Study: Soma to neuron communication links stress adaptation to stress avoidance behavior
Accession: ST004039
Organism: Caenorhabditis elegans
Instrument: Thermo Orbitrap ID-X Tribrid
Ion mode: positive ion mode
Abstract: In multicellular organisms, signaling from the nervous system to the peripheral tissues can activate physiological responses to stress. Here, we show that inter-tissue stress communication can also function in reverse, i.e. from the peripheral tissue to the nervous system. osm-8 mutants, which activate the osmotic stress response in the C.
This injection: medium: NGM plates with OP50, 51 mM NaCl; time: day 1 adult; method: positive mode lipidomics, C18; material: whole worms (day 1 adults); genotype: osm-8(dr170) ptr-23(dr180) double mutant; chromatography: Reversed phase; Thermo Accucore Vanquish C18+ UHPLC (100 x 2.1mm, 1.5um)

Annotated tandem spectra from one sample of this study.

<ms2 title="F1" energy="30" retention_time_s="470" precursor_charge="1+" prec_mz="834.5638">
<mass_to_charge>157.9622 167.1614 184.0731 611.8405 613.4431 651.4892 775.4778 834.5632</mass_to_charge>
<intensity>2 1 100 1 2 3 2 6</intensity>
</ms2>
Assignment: The ion is C45H82NNaO9P+. Class: Glycerophospholipids. This ion alone may not settle the call.

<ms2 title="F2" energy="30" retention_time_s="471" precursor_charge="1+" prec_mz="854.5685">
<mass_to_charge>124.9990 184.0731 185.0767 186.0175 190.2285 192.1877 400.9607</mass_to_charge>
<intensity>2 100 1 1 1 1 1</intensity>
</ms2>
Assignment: PC 42:10, C50H80NO8P, [M+H]+; phosphatidylcholine by its class-specific fragments.
Assigned peaks: m/z 184.0731 C5H15NO4P+

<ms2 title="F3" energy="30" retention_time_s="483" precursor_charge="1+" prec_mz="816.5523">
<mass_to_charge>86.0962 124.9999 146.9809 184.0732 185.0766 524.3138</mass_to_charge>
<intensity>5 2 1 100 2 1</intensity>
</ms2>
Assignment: The ion is C47H79NO8P+. Class: Glycerophospholipids.
Assigned peaks: m/z 86.0962 C5H12N+; m/z 184.0732 C5H15NO4P+
